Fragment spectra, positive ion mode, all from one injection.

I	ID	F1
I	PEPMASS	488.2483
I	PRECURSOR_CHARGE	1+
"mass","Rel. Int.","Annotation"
"123.0439","10000","C7H7O2+"
"277.1792","5010","C17H25O3+"
"295.1899","4565","C17H27O4+"
"147.0438","1006","C9H7O2+"
"163.0750","985","C10H11O2+"
"249.1843","524","C16H25O2+"
"399.1796","476","C23H27O6+"
"85.0282","456","C4H5O2+"
"149.0597","436","C9H9O2+"
"301.1818","411",""
Call: Ion C23H38NO10+, likely [M+NH4]+ of C23H34O10; structure open. RT = 5.4 min.
Chance of each structure for C23H34O10 [M+NH4]+: O=C(O)CCCCCCCCCCc1cc(O)cc(OC2OC(C(=O)O)C(O)C(O)C2O)c1 (in silico) (0.11); other (0.89)

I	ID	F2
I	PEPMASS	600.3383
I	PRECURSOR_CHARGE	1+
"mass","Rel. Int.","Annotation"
"371.2571","10000","C24H35O3+"
"353.2466","8169",""
"389.2676","4392","C24H37O4+"
"159.1169","3560","C12H15+"
"253.1950","2866","C19H25+"
"147.1169","2546","C11H15+"
"105.0698","2242","C8H9+"
"133.1011","1888","C10H13+"
"95.0854","1838","C7H11+"
"85.0284","1796","C4H5O2+"
Call: Ion C30H50NO11+, likely [M+NH4]+ of C30H46O11; structure open. Likely class: Steroids and steroid derivatives. RT = 5.2 min

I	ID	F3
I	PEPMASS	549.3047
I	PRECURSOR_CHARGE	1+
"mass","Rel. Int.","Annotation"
"355.2624","10000","C24H35O2+"
"513.2834","7231","C30H41O7+"
"337.2516","5825","C24H33O+"
"159.1166","5059","C12H15+"
"85.0284","3872","C4H5O2+"
"495.2746","3711","C30H39O6+"
"95.0854","3167","C7H11+"
"81.0698","3162","C6H9+"
"147.1166","3032","C11H15+"
"105.0698","2942","C8H9+"
Call: Composition C30H45O9+; not identified further. Likely class: Steroids and steroid derivatives. RT = 5.2 min

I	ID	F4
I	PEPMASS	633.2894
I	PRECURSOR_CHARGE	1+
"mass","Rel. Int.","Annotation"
"279.1120","10000","C17H15N2O2+"
"339.1327","8916","C19H19N2O4+"
"601.2627","8887",""
"460.1869","6948","C26H26N3O5+"
"297.1230","6758","C17H17N2O3+"
"337.1163","6401","C16H19NO7+•"
"478.1961","5283","C26H28N3O6+"
"371.1605","4570","C20H23N2O5+"
"309.1222","3362","C18H17N2O3+"
"338.1259","2485","C19H18N2O4+•"
Call: Ion C34H41N4O8+, likely [M+H]+ of C34H40N4O8; structure open. Likely class: Tetrapyrroles and derivatives. RT = 5.1 min.
Chance of each structure for C34H40N4O8 [M+H]+: C=CC1=C(C)C(Cc2[nH]c(C3c4[nH]c(CC5NC(=O)C(C)=C5CCO)c(C)c4C(=O)C3C(=O)OC)c(CCC(=O)O)c2C)NC1=O (0.45); COC(=O)C1C(=O)c2c([nH]c(Cc3[nH]c(C=O)c(C)c3CCO)c2C)C1c1[nH]c(CC2NC(=O)C(C)=C2C)c(C)c1CCC(=O)O (in silico) (0.03); other (0.52)

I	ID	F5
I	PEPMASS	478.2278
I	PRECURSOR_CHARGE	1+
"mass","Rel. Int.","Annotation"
"195.1378","10000","C12H19O2+"
"135.1167","9463","C10H15+"
"85.0283","9194","C4H5O2+"
"127.0388","5566","C6H7O3+"
"105.0182","5068","C3H5O4+"
"79.0541","3596","C6H7+"
"87.0076","3442","C3H3O3+"
"93.0698","3384","C7H9+"
"69.0335","2881","C4H5O+"
"145.0494","2510","C6H9O4+"
Call: Ion C21H36NO11+, likely [M+NH4]+ of C21H32O11; structure open. RT = 4.8 min.
Chance of each structure for C21H32O11 [M+NH4]+: CCC=CCC1C(CC(=O)O)CCC1OC1OC(COC(=O)CC(=O)O)C(O)C(O)C1O (in silico) (0.12); other (0.88)

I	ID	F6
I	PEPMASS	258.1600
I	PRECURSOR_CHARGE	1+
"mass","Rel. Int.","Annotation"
"144.0806","10000","C10H10N+"
"159.0915","7134","C10H11N2+"
"186.1275","6597","C13H16N+"
"241.1329","5933","C15H17N2O+"
"187.0864","5229","C11H11N2O+"
"213.1386","4670","C14H17N2+"
"132.0806","4104","C9H10N+"
"145.0761","4077","C9H9N2+"
"258.1593","3298","C15H20N3O+ (precursor)"
"130.0651","2952","C9H8N+"
Call: Composition C15H20N3O+; not identified further. RT = 4.6 min

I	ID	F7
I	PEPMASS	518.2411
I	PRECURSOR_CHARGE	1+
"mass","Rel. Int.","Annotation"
"438.2841","10000","C24H40NO6+"
"85.0283","8726","C4H5O2+"
"123.0439","4963","C7H7O2+"
"277.1792","1429","C17H25O3+"
"60.0809","1415","C3H10N+"
"163.0752","649","C10H11O2+"
"126.0218","646","C2H8NO3S+"
"144.1018","436","C7H14NO2+"
Call: Ion C24H40NO9S+, likely [M+H]+ of C24H39NO9S; structure open. Likely class: Fatty Acyls. RT = 5.3 min.
Chance of each structure for C24H39NO9S [M+H]+: C[N+](C)(C)CC(CC(=O)[O-])OC(=O)CCCCCCCCCCc1cc(O)cc(OS(=O)(=O)O)c1 (in silico) (0.16); other (0.84)

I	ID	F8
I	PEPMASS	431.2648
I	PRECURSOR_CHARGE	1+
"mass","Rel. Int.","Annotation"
"258.1597","10000","C15H20N3O+"
"159.0914","7427","C10H11N2+"
"130.0650","5522","C9H8N+"
"286.1546","5029","C16H20N3O2+"
"86.0964","4087","C5H12N+"
"144.0807","3643","C10H10N+"
"186.1274","3416","C13H16N+"
"170.0599","3113","C11H8NO+"
"241.1327","3074","C15H17N2O+"
"132.0808","3008","C9H10N+"
Call: Ion C23H35N4O4+, likely [M+H]+ of C23H34N4O4; structure open. RT = 5.1 min.
Chance of each structure for C23H34N4O4 [M+H]+: COC(=O)C(CC(C)C)NC(=O)C(NC(=O)C(N)Cc1c[nH]c2ccccc12)C(C)C (in silico) (0.12); CCC(C)C(NC(=O)C(NC(=O)C(N)Cc1c[nH]c2ccccc12)C(C)C)C(=O)OC (in silico) (0.05); other (0.83)

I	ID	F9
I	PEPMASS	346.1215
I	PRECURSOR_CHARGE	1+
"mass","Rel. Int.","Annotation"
"128.0527","10000","C6H10NS+"
"174.0582","9331","C7H12NO2S+"
"173.0708","3486","C10H9N2O+"
"100.0392","3469","C4H6NO2+"
"187.0866","1550","C11H11N2O+"
"58.9952","828","C2H3S+"
"54.0340","826","C3H4N+"
"146.0635","604","C6H12NOS+"
"155.0603","558","C10H7N2+"
"346.1205","498","C17H20N3O3S+ (precursor)"
Call: Best formula C17H19N3O3S as [M+H]+; not identified further. RT = 5.3 min

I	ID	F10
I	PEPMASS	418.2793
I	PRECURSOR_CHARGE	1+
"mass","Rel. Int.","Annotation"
"106.0498","10000","C3H8NO3+"
"60.0446","7383","C2H6NO+"
"88.0393","4509","C3H6NO2+"
"300.1800","2749","C15H26NO5+"
"55.0545","1117","C4H7+"
"81.0699","1033","C6H9+"
"228.1592","991","C12H22NO3+"
"67.0545","809","C5H7+"
"71.0857","738","C5H11+"
"97.1013","676","C7H13+"
Call: Ion C21H40NO7+, likely [M+H]+ of C21H39NO7; structure open. RT = 5.0 min

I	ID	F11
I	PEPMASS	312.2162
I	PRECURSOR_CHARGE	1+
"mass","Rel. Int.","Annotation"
"85.0283","10000","C4H5O2+"
"312.2164","3931","C17H30NO4+ (precursor)"
"253.1430","2118","C14H21O4+"
"151.1116","900","C10H15O+"
"81.0698","748","C6H9+"
"169.1219","645","C10H17O2+"
"67.0541","462","C5H7+"
Call: [M+H]+ of CAR 10:2, C17H29NO4 (rule-based lipid annotation). The chain is known only by its carbons and double bonds. RT = 5.3 min

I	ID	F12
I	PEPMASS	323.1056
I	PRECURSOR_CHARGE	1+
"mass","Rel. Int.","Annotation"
"105.0334","10000","C7H5O+"
"128.0527","6426","C6H10NS+"
"323.1055","5356","C15H19N2O4S+ (precursor)"
"174.0583","3455","C7H12NO2S+"
"87.0262","2651","C4H7S+"
"162.0548","2271","C9H8NO2+"
"277.1001","1628","C14H17N2O2S+"
"100.0392","1354","C4H6NO2+"
"95.0491","1138","C6H7O+"
"191.0815","1017","C10H11N2O2+"
Call: Ion C15H19N2O4S+, likely [M+H]+ of C15H18N2O4S; structure open. RT = 4.8 min.
Chance of each structure for C15H18N2O4S [M+H]+: CC1(C)SC(CNC(=O)C(=O)c2ccccc2)NC1C(=O)O (in silico) (0.22); other (0.78)

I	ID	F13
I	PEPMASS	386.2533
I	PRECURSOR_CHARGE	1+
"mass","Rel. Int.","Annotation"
"85.0283","10000","C4H5O2+"
"386.2523","9688","C20H36NO6+ (precursor)"
"60.0809","1865","C3H10N+"
"81.0699","1440","C6H9+"
"207.1368","1306","C13H19O2+"
"189.1274","1120","C13H17O+"
"161.1327","991","C12H17+"
"95.0854","905","C7H11+"
"105.0698","815","C8H9+"
"93.0698","809","C7H9+"
Call: Lipid: CAR 13:2;O2 (C20H35NO6, [M+H]+). RT = 4.9 min

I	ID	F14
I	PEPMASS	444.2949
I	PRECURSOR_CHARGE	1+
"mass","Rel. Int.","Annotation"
"444.2944","10000","C23H42NO7+ (precursor)"
"85.0283","2148","C4H5O2+"
"71.0854","1561","C5H11+"
"99.0803","1296","C6H11O+"
"109.0647","1117","C7H9O+"
"95.0855","1113","C7H11+"
"60.0810","1075","C3H10N+"
"79.0541","945","C6H7+"
"81.0698","694","C6H9+"
"426.2852","632","C23H40NO6+"
Call: Best ion formula, uncertain: C23H42NO7+. Likely class: Fatty Acyls. RT = 5.0 min

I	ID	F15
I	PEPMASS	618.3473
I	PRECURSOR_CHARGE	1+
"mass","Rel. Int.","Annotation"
"565.2990","10000","C30H45O10+"
"547.2891","9043","C30H43O9+"
"353.2458","9028",""
"529.2781","8179","C30H41O8+"
"371.2571","7168",""
"335.2364","4709","C24H31O+"
"511.2693","3572",""
"85.0283","3428","C4H5O2+"
"97.0284","3247","C5H5O2+"
"141.0179","3076","C6H5O4+"
Call: Ion C30H52NO12+, likely [M+NH4]+ of C30H48O12; structure open. Likely class: Steroids and steroid derivatives. RT = 4.9 min

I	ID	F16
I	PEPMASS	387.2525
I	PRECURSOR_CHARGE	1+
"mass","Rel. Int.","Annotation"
"253.1945","10000","C19H25+"
"271.2054","5254",""
"85.0283","4417",""
"159.1167","3633","C12H15+"
"369.2411","3523","C24H33O3+"
"131.0854","3313","C10H11+"
"105.0697","3264","C8H9+"
"95.0854","2859","C7H11+"
"147.1166","2830","C11H15+"
"93.0697","2751","C7H9+"
Call: C24H34O4, [M+H]+: Bufalin or an isomer (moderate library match). CC12CCC(O)CC1CCC1C2CCC2(C)C(c3ccc(=O)oc3)CCC12O. Compound class: Steroids and steroid derivatives. RT = 5.2 min

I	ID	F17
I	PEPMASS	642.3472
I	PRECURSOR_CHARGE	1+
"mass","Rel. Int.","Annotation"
"85.0283","10000","C4H5O2+"
"123.0439","7393","C7H7O2+"
"466.3153","7114","C26H44NO6+"
"642.3467","5117","C32H52NO12+ (precursor)"
"305.2103","2062","C19H29O3+"
"60.0809","1744","C3H10N+"
"144.1015","555","C7H14NO2+"
"407.2415","432","C23H35O6+"
"163.0754","418","C10H11O2+"
"57.0337","400","C3H5O+"
Call: Ion C32H52NO12+, likely [M+H]+ of C32H51NO12; structure open. Likely class: Fatty Acyls. RT = 5.2 min.
Chance of each structure for C32H51NO12 [M+H]+: C[N+](C)(C)CC(CC(=O)[O-])OC(=O)CCCCCCCCCCCCc1cc(O)cc(OC2OC(C(=O)O)C(O)C(O)C2O)c1 (in silico) (0.20); other (0.80)

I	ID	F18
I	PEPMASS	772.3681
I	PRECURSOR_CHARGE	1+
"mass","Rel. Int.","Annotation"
"120.0807","10000","C8H10N+"
"345.1550","2856",""
"74.0600","2710","C3H8NO+"
"262.1183","2512","C13H16N3O3+"
"130.0650","2161","C9H8N+"
"245.0914","1727",""
"476.1960","1526",""
"363.1656","1516",""
"56.0497","1478","C3H6N+"
"175.0866","1455","C10H11N2O+"
Call: Ion C37H54N7O9S+, likely [M+H]+ of C37H53N7O9S; structure open. Likely class: Carboxylic acids and derivatives. RT = 5.0 min

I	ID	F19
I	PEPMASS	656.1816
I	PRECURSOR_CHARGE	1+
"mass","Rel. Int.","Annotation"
"207.0650","10000","C11H11O4+"
"175.0389","5864","C10H7O3+"
"70.0651","5713",""
"86.0963","4094",""
"119.0490","3364","C8H7O+"
"147.0440","2693","C9H7O2+"
"120.0807","1583",""
"84.0806","1298",""
"136.0758","1083",""
"91.0662","907",""
Call: Composition C28H34NO17+; not identified further. Likely class: Organooxygen compounds. RT = 4.6 min

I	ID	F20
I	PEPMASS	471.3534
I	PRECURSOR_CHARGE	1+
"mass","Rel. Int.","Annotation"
"86.0963","10000","C5H12N+"
"227.1751","2299","C12H23N2O2+"
"245.1857","2272","C12H25N2O3+"
"199.1805","1998","C11H23N2O+"
"340.2590","509","C18H34N3O3+"
Call: Ion C24H47N4O5+, likely [M+H]+ of C24H46N4O5; structure open. RT = 4.9 min

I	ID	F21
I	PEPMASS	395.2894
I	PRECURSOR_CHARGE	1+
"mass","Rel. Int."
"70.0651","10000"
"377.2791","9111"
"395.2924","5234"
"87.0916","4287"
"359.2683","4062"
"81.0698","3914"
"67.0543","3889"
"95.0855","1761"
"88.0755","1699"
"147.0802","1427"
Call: Unassigned. RT = 5.5 min

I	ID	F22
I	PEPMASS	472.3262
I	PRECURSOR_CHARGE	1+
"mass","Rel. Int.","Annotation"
"472.3263","10000","C25H46NO7+ (precursor)"
"85.0283","8535","C4H5O2+"
"81.0698","1726","C6H9+"
"60.0809","1698","C3H10N+"
"67.0543","1478","C5H7+"
"95.0854","1287","C7H11+"
"109.1011","1026","C8H13+"
"93.0698","872","C7H9+"
"69.0699","628","C5H9+"
"121.1011","616","C9H13+"
Call: Composition C25H46NO7+; not identified further. Likely class: Fatty Acyls. RT = 5.3 min

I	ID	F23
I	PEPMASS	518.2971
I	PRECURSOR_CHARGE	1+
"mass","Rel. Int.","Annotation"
"288.1339","10000","C15H18N3O3+"
"260.1389","5884","C14H18N3O2+"
"129.0657","5479","C5H9N2O2+"
"72.0807","4744","C4H10N+"
"132.0807","4412","C9H10N+"
"85.0395","3555","C3H5N2O+"
"187.0865","3552","C11H11N2O+"
"159.0916","3027","C10H11N2+"
"130.0650","2161","C9H8N+"
"74.0599","2100","C3H8NO+"
Call: Ion C26H40N5O6+, likely [M+H]+ of C26H39N5O6; structure open. Likely class: Polypeptides. RT = 4.6 min.
Chance of each structure for C26H39N5O6 [M+H]+: CC(C)CC(NC(=O)C(NC(=O)C(Cc1c[nH]c2ccccc12)NC(=O)C(N)C(C)O)C(C)C)C(=O)O (in silico) (0.11); CCC(C)C(NC(=O)C(NC(=O)C(Cc1c[nH]c2ccccc12)NC(=O)C(N)C(C)O)C(C)C)C(=O)O (in silico) (0.06); other (0.83)

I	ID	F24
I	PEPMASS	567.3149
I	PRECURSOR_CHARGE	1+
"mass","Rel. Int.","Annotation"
"513.2846","10000","C30H41O7+"
"531.2951","8491","C30H43O8+"
"337.2514","8140","C24H33O+"
"355.2623","8008","C24H35O2+"
"159.1167","6079","C12H15+"
"495.2729","4602","C30H39O6+"
"81.0698","4502","C6H9+"
"141.0181","4346","C6H5O4+"
"85.0283","4185","C4H5O2+"
"95.0854","4158","C7H11+"
Call: Composition C30H47O10+; not identified further. Likely class: Steroids and steroid derivatives. RT = 5.1 min

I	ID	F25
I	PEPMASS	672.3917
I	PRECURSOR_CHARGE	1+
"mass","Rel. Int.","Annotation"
"86.0963","10000","C5H12N+"
"428.2130","2808","C18H30N5O7+"
"187.0712","2388","C7H11N2O4+"
"541.2972","2255","C24H41N6O8+"
"244.0923","1809","C9H14N3O5+"
"143.1178","1769","C7H15N2O+"
"141.0658","1387","C6H9N2O2+"
"157.1335","1302","C8H17N2O+"
"357.1760","1225",""
"513.3023","1111","C23H41N6O7+"
Call: Ion C30H54N7O10+, likely [M+H]+ of C30H53N7O10; structure open. RT = 4.6 min

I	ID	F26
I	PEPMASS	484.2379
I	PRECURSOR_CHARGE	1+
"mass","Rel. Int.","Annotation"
"85.0283","10000","C4H5O2+"
"141.0179","8076","C6H5O4+"
"145.0491","6235","C6H9O4+"
"69.0699","3860","C5H9+"
"163.0598","2915","C6H11O5+"
"95.0125","2177","C5H3O2+"
"97.0284","1919","C5H5O2+"
"55.0544","1908","C4H7+"
"111.1168","1825","C8H15+"
"127.0391","1776","C6H7O3+"
Call: Ion C20H38NO12+, likely [M+NH4]+ of C20H34O12; structure open. RT = 5.0 min

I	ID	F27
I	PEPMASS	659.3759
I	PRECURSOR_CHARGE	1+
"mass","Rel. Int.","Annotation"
"86.0963","10000","C5H12N+"
"159.0916","4526","C10H11N2+"
"72.0807","4304","C4H10N+"
"185.1648","4136","C10H21N2O+"
"342.2019","2957","C16H28N3O5+"
"213.1596","2952","C11H21N2O2+"
"318.1811","2111","C17H24N3O3+"
"132.0807","1904","C9H10N+"
"132.1018","1501","C6H14NO2+"
"298.1187","1494","C16H16N3O3+"
Call: Ion C33H51N6O8+, likely [M+H]+ of C33H50N6O8; structure open. RT = 4.7 min

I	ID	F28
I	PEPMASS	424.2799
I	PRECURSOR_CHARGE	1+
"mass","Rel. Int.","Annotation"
"424.2794","10000","C22H38N3O5+ (precursor)"
"110.0712","9185","C5H8N3+"
"156.0770","1719","C6H10N3O2+"
"378.2734","1398","C21H36N3O3+"
"83.0605","965","C4H7N2+"
"95.0602","854","C5H7N2+"
"71.0854","718","C5H11+"
"93.0447","662","C5H5N2+"
"160.0423","646",""
"55.0545","577","C4H7+"
Call: Ion C22H38N3O5+, likely [M+H]+ of C22H37N3O5; structure open. Likely class: Carboxylic acids and derivatives. RT = 4.7 min.
Chance of each structure for C22H37N3O5 [M+H]+: O=C(O)CCCCCCCCCCCCCCC(=O)NC(Cc1cnc[nH]1)C(=O)O (in silico) (0.18); other (0.82)

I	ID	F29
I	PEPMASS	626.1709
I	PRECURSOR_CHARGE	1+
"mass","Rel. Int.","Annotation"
"177.0545","10000","C10H9O3+"
"145.0283","6562","C9H5O2+"
"120.0807","3630",""
"117.0334","2350","C8H5O+"
"181.0494","1981","C9H9O4+"
"70.0650","1530",""
"86.0963","1320",""
"149.0599","1011","C9H9O2+"
"151.0755","564","C9H11O2+"
"277.1167","517",""
Call: Composition C27H32NO16+; not identified further. RT = 4.7 min

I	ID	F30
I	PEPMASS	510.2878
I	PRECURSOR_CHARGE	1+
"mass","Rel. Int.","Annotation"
"209.1324","10000","C16H17+"
"124.0426","4680","C3H10NO2S+"
"474.2660","3667","C27H40NO4S+"
"333.2210","2385","C24H29O+"
"351.2312","2284","C24H31O2+"
"119.0857","1060","C9H11+"
"227.1429","990","C16H19O+"
"67.0542","793","C5H7+"
"81.0699","735","C6H9+"
"93.0698","716","C7H9+"
Call: Best ion formula, uncertain: C27H44NO6S+. RT = 5.3 min

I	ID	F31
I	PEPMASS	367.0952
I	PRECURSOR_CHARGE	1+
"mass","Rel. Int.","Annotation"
"160.0425","10000","C6H10NO2S+"
"105.0334","6421","C7H5O+"
"114.0371","3918","C5H8NS+"
"128.0527","2018","C6H10NS+"
"87.0262","1514","C4H7S+"
"174.0582","884","C7H12NO2S+"
"323.1053","882","C15H19N2O4S+"
"162.0545","700","C9H8NO2+"
"84.0808","658","C5H10N+"
"95.0491","612","C6H7O+"
Call: Ion C16H19N2O6S+, likely [M+H]+ of C16H18N2O6S; structure open. RT = 4.8 min.
Chance of each structure for C16H18N2O6S [M+H]+: CC1(C)SC(C(NC(=O)C(=O)c2ccccc2)C(=O)O)NC1C(=O)O (in silico) (0.15); CC1(C)SC(C(=O)C(NC(=O)c2ccccc2)C(=O)O)NC1C(=O)O (in silico) (0.05); other (0.80)

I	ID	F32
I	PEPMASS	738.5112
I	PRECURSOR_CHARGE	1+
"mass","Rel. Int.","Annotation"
"86.0963","10000","C5H12N+"
"399.2594","7466","C19H35N4O5+"
"70.0651","7378","C4H8N+"
"155.0814","4600","C7H11N2O2+"
"268.1652","1862","C13H22N3O3+"
"127.0864","1624","C6H11N2O+"
"199.1803","1387","C11H23N2O+"
"512.3434","1107","C25H46N5O6+"
"227.1750","914","C12H23N2O2+"
"607.4169","660","C31H55N6O6+"
Call: Ion C37H68N7O8+, likely [M+H]+ of C37H67N7O8; structure open. Likely class: Carboxylic acids and derivatives. RT = 5.2 min

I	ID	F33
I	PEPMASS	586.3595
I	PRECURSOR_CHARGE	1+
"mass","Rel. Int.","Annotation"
"70.0651","10000","C4H8N+"
"229.1543","3127","C11H21N2O3+"
"586.3593","1816","C31H48N5O6+ (precursor)"
"120.0807","1580","C8H10N+"
"86.0963","1243","C5H12N+"
"183.1490","957","C10H19N2O+"
"211.1438","873","C11H19N2O2+"
"358.2113","814","C20H28N3O3+"
"376.2228","677","C20H30N3O4+"
Call: Ion C31H48N5O6+, likely [M+H]+ of C31H47N5O6; structure open. Likely class: Polypeptides. RT = 4.9 min

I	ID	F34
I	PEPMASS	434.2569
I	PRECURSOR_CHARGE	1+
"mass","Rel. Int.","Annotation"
"398.2355","10000","C21H36NO4S+"
"277.2149","7471","C18H29O2+"
"81.0698","6904","C6H9+"
"122.0272","6323","C3H8NO2S+"
"67.0543","5610","C5H7+"
"416.2449","4963","C21H38NO5S+"
"93.0699","4814","C7H9+"
"95.0854","3938","C7H11+"
"107.0853","3547","C8H11+"
"79.0541","3525","C6H7+"
Call: Ion C21H40NO6S+, likely [M+H]+ of C21H39NO6S; structure open. RT = 5.2 min

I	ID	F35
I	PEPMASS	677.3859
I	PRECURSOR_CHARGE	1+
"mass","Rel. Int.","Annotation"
"86.0963","10000","C5H12N+"
"120.0807","6533","C8H10N+"
"229.1181","3491","C10H17N2O4+"
"447.2221","2944","C22H31N4O6+"
"300.1545","2194","C13H22N3O5+"
"201.1232","1321","C9H17N2O3+"
"419.2271","1193",""
"560.3087","1069",""
"532.3126","903","C27H42N5O6+"
"334.1394","851","C16H20N3O5+"
Call: Ion C33H53N6O9+, likely [M+H]+ of C33H52N6O9; structure open. Likely class: Polypeptides. RT = 4.8 min

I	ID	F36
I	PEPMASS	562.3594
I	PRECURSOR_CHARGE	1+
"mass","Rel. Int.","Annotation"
"120.0807","10000","C8H10N+"
"86.0963","4399","C5H12N+"
"318.1809","2397","C17H24N3O3+"
"143.1177","1608","C7H15N2O+"
"171.1125","688","C8H15N2O2+"
"233.1647","653","C14H21N2O+"
"245.1856","566","C12H25N2O3+"
"403.2701","503","C22H35N4O3+"
"261.1595","487","C15H21N2O2+"
"431.2641","473","C23H35N4O4+"
Call: Ion C29H48N5O6+, likely [M+H]+ of C29H47N5O6; structure open. RT = 5.1 min

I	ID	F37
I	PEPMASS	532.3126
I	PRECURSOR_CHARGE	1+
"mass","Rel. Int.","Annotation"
"70.0651","10000","C4H8N+"
"215.1388","9219","C10H19N2O3+"
"120.0807","7163","C8H10N+"
"86.0963","1816","C5H12N+"
"143.1178","1625","C7H15N2O+"
"362.2066","1588","C19H28N3O4+"
"104.0528","551",""
"171.1128","547","C8H15N2O2+"
Call: Ion C27H42N5O6+, likely [M+H]+ of C27H41N5O6; structure open. Likely class: Polypeptides. RT = 4.7 min.
Chance of each structure for C27H41N5O6 [M+H]+: CCC(C)C(NC(=O)CN)C(=O)NC(Cc1ccccc1)C(=O)N1CCCC1C(=O)NC(C(=O)O)C(C)C (in silico) (0.18); other (0.82)

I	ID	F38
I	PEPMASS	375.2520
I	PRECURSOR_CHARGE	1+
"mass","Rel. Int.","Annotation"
"375.2517","10000","C23H35O4+ (precursor)"
"339.2311","9067","C23H31O2+"
"321.2207","6074","C23H29O+"
"93.0698","5107","C7H9+"
"95.0855","4219","C7H11+"
"281.1889","4065",""
"81.0698","3367","C6H9+"
"105.0699","3352","C8H9+"
"171.1167","3220","C13H15+"
"119.0855","2991","C9H11+"
Call: Level 3: related to the [M+H-H2O]+ ion of Gitoxigenin, CC12CCC(O)CC1CCC1C2CCC2(C)C(C3=CC(=O)OC3)C(O)CC12O, with +H2 (+2.0157 Da). That gives C23H35O4+. Treat the relationship as a lead only. RT = 5.4 min

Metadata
Organism or sample type: Mus musculus
Instrument: Q Exactive
Extract: 70% methanol
Material: cecum
Dataset: BAAT knockout mouse metabolome
Tags: Mouse, bile acid, BAAT
Repository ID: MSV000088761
